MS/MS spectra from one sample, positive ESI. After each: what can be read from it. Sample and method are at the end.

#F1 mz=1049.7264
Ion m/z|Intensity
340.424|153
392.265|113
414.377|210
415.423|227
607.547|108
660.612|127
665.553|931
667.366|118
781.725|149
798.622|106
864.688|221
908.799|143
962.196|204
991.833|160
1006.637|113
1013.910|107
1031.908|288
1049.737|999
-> No confident match or formula. RT = 3544 s

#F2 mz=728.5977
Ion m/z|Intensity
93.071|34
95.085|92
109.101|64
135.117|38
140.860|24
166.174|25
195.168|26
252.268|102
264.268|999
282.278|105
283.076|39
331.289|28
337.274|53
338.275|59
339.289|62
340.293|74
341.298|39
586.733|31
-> Level 3: HexCer 18:1;O2/18:0 | C42H81NO8 | [M+H]+. RT = 3339 s.
Peaks: 339.289 C21H39O3+; 337.274 C21H37O3+; 282.278 C18H36NO+; 264.268 C18H34N+; 252.268 C17H34N+; 109.101 C8H13+; 95.085 C7H11+

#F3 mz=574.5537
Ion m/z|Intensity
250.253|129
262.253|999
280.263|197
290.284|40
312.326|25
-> Ion formula C38H72NO2+; adduct and structure open. Confidence 1.00. RT = 3561 s.
Peaks: 290.284 C20H36N+; 280.263 C18H34NO+; 262.253 C18H32N+; 250.253 C17H32N+

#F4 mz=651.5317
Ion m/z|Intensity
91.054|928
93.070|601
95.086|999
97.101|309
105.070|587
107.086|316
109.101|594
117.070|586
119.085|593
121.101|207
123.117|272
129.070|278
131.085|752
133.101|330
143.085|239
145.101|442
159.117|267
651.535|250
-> C43H71O4+; most likely C43H72O5 as [M+H-H2O]+. No structure assigned. Confidence 0.95. RT = 3343 s.
Peaks: 651.535 C43H71O4+ (precursor); 159.117 C12H15+; 145.101 C11H13+; 143.085 C11H11+; 133.101 C10H13+; 131.085 C10H11+; 129.070 C10H9+; 123.117 C9H15+; 121.101 C9H13+; 119.085 C9H11+; 117.070 C9H9+; 109.101 C8H13+; 107.086 C8H11+; 105.070 C8H9+; 97.101 C7H13+; 95.086 C7H11+; 93.070 C7H9+; 91.054 C7H7+

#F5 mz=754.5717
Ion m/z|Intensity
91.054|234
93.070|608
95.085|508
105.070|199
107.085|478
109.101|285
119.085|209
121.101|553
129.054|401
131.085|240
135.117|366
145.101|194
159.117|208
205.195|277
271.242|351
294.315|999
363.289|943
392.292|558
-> Ion formula C43H81NO7P+; adduct and structure open. Confidence 1.00. RT = 3586 s.
Peaks: 392.292 C20H43NO4P+; 363.289 C23H39O3+; 294.315 C20H40N+; 271.242 C20H31+; 205.195 C15H25+; 159.117 C12H15+; 145.101 C11H13+; 135.117 C10H15+; 131.085 C10H11+; 129.054 C6H9O3+; 121.101 C9H13+; 119.085 C9H11+; 109.101 C8H13+; 107.085 C8H11+; 105.070 C8H9+; 95.085 C7H11+; 93.070 C7H9+; 91.054 C7H7+

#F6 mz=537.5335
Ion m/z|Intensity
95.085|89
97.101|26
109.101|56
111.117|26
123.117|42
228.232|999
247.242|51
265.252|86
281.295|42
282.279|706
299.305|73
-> C34H69N2O2+; most likely C34H68N2O2 as [M+H]+. No structure assigned. Confidence 0.96. RT = 3576 s.
Peaks: 299.305 C18H39N2O+; 282.279 C18H36NO+; 281.295 C18H37N2+; 265.252 C18H33O+; 247.242 C18H31+; 228.232 C14H30NO+; 123.117 C9H15+; 109.101 C8H13+; 95.085 C7H11+

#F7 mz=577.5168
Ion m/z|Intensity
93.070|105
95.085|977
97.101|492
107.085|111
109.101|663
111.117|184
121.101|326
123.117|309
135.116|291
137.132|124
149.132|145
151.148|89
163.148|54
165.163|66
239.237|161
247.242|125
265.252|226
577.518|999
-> Ion formula C37H69O4+; adduct and structure open. Confidence 1.00. RT = 3419 s.
Peaks: 577.518 C37H69O4+ (precursor); 265.252 C18H33O+; 247.242 C18H31+; 239.237 C16H31O+; 165.163 C12H21+; 163.148 C12H19+; 151.148 C11H19+; 149.132 C11H17+; 137.132 C10H17+; 135.116 C10H15+; 123.117 C9H15+; 121.101 C9H13+; 111.117 C8H15+; 109.101 C8H13+; 107.085 C8H11+; 97.101 C7H13+; 95.085 C7H11+; 93.070 C7H9+

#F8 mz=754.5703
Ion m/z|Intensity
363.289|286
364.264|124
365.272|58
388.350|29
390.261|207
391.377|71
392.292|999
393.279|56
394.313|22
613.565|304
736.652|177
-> Ion formula C43H81NO7P+; adduct and structure open. Confidence 0.91. RT = 3523 s.
Peaks: 393.279 C27H37O2+; 392.292 C20H43NO4P+; 364.264 C25H34NO+; 363.289 C23H39O3+

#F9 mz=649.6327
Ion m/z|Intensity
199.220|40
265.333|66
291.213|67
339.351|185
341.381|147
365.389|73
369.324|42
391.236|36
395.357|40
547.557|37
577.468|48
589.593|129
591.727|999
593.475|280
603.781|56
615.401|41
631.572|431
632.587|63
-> Unassigned. RT = 3655 s

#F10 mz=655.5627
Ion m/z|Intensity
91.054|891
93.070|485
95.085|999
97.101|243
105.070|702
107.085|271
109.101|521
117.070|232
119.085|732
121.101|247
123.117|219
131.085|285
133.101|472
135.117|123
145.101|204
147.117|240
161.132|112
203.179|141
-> C43H75O4+; most likely C43H76O5 as [M+H-H2O]+. No structure assigned. Confidence 0.97. RT = 3489 s.
Peaks: 203.179 C15H23+; 161.132 C12H17+; 147.117 C11H15+; 145.101 C11H13+; 135.117 C10H15+; 133.101 C10H13+; 131.085 C10H11+; 123.117 C9H15+; 121.101 C9H13+; 119.085 C9H11+; 117.070 C9H9+; 109.101 C8H13+; 107.085 C8H11+; 105.070 C8H9+; 97.101 C7H13+; 95.085 C7H11+; 93.070 C7H9+; 91.054 C7H7+

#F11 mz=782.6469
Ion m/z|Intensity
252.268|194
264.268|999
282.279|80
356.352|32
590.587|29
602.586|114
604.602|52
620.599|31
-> HexCer 18:1;O2/22:1, C46H87NO8, [M+H]+; hexosylceramide by its class-specific fragments. RT = 3635 s.
Peaks: 604.602 C40H78NO2+; 602.586 C40H76NO2+; 282.279 C18H36NO+; 264.268 C18H34N+; 252.268 C17H34N+

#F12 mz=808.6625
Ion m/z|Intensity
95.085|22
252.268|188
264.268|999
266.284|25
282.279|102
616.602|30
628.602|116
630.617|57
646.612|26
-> Level 3: HexCer 18:1;O2/24:2 | C48H89NO8 | [M+H]+. RT = 3626 s.
Peaks: 630.617 C42H80NO2+; 628.602 C42H78NO2+; 282.279 C18H36NO+; 264.268 C18H34N+; 252.268 C17H34N+

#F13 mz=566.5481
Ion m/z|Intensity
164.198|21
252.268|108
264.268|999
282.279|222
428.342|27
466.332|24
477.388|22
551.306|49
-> Head-group and chain ions give ceramide: Cer 18:1;O2/18:0, C36H71NO3, [M+H]+. RT = 3512 s.
Peaks: 282.279 C18H36NO+; 264.268 C18H34N+; 252.268 C17H34N+

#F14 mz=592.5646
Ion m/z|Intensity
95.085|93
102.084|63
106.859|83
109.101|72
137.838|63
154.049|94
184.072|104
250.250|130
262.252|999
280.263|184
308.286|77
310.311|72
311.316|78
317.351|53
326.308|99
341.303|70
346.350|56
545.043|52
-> C38H74NO3+; most likely C38H73NO3 as [M+H]+. No structure assigned. Confidence 1.00. RT = 3562 s.
Peaks: 310.311 C20H40NO+; 280.263 C18H34NO+; 262.252 C18H32N+; 109.101 C8H13+; 95.085 C7H11+

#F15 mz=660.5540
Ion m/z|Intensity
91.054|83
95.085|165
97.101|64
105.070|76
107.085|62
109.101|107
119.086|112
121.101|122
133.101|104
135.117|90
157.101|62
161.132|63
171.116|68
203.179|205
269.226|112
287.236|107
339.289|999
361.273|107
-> Tentative composition C41H74NO5+. RT = 3538 s.
Peaks: 361.273 C23H37O3+; 339.289 C21H39O3+; 287.236 C20H31O+; 269.226 C20H29+; 203.179 C15H23+; 171.116 C13H15+; 161.132 C12H17+; 157.101 C12H13+; 135.117 C10H15+; 133.101 C10H13+; 121.101 C9H13+; 119.086 C9H11+; 109.101 C8H13+; 107.085 C8H11+; 105.070 C8H9+; 97.101 C7H13+; 95.085 C7H11+; 91.054 C7H7+

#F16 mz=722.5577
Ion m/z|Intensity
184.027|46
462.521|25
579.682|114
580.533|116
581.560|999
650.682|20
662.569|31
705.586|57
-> Unknown. RT = 3491 s

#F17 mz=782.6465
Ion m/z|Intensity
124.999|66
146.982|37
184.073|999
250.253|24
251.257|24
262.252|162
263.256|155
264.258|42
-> Unknown. RT = 3508 s

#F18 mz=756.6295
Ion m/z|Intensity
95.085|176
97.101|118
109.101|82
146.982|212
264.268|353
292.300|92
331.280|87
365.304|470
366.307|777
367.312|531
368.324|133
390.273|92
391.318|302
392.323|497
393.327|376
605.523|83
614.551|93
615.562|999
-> Head-group and chain ions give hexosylceramide: HexCer 18:1;O2/20:0, C44H85NO8, [M+H]+. Double-bond positions are not determined. RT = 3509 s.
Peaks: 365.304 C23H41O3+; 292.300 C20H38N+; 264.268 C18H34N+; 109.101 C8H13+; 97.101 C7H13+; 95.085 C7H11+

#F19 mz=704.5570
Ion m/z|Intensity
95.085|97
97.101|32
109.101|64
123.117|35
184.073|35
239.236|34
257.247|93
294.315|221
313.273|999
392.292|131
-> [M+H]+ of PE O-34:1, C39H78NO7P. Confidence 0.99. RT = 3649 s.
Peaks: 392.292 C20H43NO4P+; 313.273 C19H37O3+; 294.315 C20H40N+; 257.247 C16H33O2+; 109.101 C8H13+; 95.085 C7H11+

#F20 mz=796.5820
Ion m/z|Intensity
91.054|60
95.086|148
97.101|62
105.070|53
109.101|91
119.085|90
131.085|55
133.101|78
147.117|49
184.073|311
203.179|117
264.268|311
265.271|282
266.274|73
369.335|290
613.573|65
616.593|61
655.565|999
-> Ion formula C45H83NO8P+; adduct and structure open. Confidence 1.00. RT = 3542 s.
Peaks: 655.565 C43H75O4+; 369.335 C23H45O3+; 264.268 C18H34N+; 203.179 C15H23+; 184.073 C5H15NO4P+; 147.117 C11H15+; 133.101 C10H13+; 131.085 C10H11+; 119.085 C9H11+; 109.101 C8H13+; 105.070 C8H9+; 97.101 C7H13+; 95.086 C7H11+; 91.054 C7H7+

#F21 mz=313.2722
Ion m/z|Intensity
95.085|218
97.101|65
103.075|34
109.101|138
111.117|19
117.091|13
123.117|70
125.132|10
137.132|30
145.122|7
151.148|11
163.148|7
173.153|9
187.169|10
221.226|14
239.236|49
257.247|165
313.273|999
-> Ion formula C19H37O3+; adduct and structure open. Likely class: Glycerolipids. Confidence 1.00. RT = 3657 s.
Peaks: 313.273 C19H37O3+ (precursor); 257.247 C16H33O2+; 239.236 C16H31O+; 221.226 C16H29+; 187.169 C11H23O2+; 173.153 C10H21O2+; 151.148 C11H19+; 137.132 C10H17+; 125.132 C9H17+; 123.117 C9H15+; 117.091 C6H13O2+; 111.117 C8H15+; 109.101 C8H13+; 103.075 C5H11O2+; 97.101 C7H13+; 95.085 C7H11+

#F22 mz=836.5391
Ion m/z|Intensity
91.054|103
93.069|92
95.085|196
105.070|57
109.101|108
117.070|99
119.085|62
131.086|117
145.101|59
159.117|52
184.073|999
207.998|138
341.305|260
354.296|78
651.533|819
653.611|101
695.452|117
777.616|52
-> phosphatidylserine; PS 40:6; C46H78NO10P; [M+H]+. RT = 3601 s.
Peaks: 695.452 C38H66NO8P+•; 653.611 C44H79NO2+•; 341.305 C21H41O3+; 159.117 C12H15+; 145.101 C11H13+; 131.086 C10H11+; 119.085 C9H11+; 117.070 C9H9+; 109.101 C8H13+; 105.070 C8H9+; 95.085 C7H11+; 93.069 C7H9+; 91.054 C7H7+

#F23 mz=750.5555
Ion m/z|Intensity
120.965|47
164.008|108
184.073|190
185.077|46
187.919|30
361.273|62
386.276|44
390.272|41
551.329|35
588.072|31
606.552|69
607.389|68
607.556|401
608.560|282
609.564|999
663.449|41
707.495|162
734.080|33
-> No annotation. RT = 3507 s

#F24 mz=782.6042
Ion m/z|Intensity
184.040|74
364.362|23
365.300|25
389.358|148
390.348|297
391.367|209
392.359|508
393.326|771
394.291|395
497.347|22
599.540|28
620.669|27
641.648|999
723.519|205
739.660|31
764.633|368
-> No confident match or formula. RT = 3578 s

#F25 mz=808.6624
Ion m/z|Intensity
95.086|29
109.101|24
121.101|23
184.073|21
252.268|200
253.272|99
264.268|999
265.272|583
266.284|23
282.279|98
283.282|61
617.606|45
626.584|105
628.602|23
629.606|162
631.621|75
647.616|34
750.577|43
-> Fragments are those of a hexosylceramide. Mass fits HexCer 18:1;O2/24:2, C48H89NO8, as [M+H]+. RT = 3619 s.
Peaks: 629.606 C39H81O5+; 282.279 C18H36NO+; 264.268 C18H34N+; 252.268 C17H34N+

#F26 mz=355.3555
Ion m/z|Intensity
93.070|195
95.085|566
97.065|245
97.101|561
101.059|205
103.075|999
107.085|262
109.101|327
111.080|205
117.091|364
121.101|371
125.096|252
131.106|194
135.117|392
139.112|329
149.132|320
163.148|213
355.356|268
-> Ion formula C23H47O2+; adduct and structure open. Confidence 0.99. RT = 3378 s.
Peaks: 355.356 C23H47O2+ (precursor); 163.148 C12H19+; 149.132 C11H17+; 139.112 C9H15O+; 135.117 C10H15+; 131.106 C7H15O2+; 125.096 C8H13O+; 121.101 C9H13+; 117.091 C6H13O2+; 111.080 C7H11O+; 109.101 C8H13+; 107.085 C8H11+; 103.075 C5H11O2+; 101.059 C5H9O2+; 97.101 C7H13+; 97.065 C6H9O+; 95.085 C7H11+; 93.070 C7H9+

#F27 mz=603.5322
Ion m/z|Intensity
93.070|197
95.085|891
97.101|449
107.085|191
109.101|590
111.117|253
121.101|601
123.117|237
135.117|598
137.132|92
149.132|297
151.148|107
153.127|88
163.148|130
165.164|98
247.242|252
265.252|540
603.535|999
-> C39H71O4+; most likely C39H72O5 as [M+H-H2O]+. No structure assigned. Confidence 0.96. RT = 3366 s.
Peaks: 603.535 C39H71O4+ (precursor); 265.252 C18H33O+; 247.242 C18H31+; 165.164 C12H21+; 163.148 C12H19+; 153.127 C10H17O+; 151.148 C11H19+; 149.132 C11H17+; 137.132 C10H17+; 135.117 C10H15+; 123.117 C9H15+; 121.101 C9H13+; 111.117 C8H15+; 109.101 C8H13+; 107.085 C8H11+; 97.101 C7H13+; 95.085 C7H11+; 93.070 C7H9+

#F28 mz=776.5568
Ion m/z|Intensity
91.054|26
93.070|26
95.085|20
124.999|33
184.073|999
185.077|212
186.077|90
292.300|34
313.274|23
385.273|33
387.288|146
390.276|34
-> Ion formula C45H79NO7P+; adduct and structure open. Likely class: Glycerophospholipids. Confidence 0.95. RT = 3407 s.
Peaks: 387.288 C25H39O3+; 184.073 C5H15NO4P+

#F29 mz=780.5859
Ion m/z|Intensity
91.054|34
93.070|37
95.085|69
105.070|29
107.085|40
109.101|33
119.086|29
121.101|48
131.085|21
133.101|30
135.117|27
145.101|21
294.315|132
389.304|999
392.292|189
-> Ion formula C45H83NO7P+; adduct and structure open. Confidence 1.00. RT = 3592 s.
Peaks: 392.292 C20H43NO4P+; 389.304 C25H41O3+; 294.315 C20H40N+; 121.101 C9H13+; 107.085 C8H11+; 95.085 C7H11+

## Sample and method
Source: Mus musculus
Instrument: LTQ Orbitrap Velos
Preparation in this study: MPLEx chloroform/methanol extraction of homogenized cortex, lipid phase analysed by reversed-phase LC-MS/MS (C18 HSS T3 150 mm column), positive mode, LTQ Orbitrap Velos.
Extract: MPLEx chloroform/methanol, lipid phase
Time: 1 days
Method: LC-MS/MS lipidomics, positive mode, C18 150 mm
Strain: C57BL/6J
Material: brain cortex
Treatment: wild-type West Nile virus
Title: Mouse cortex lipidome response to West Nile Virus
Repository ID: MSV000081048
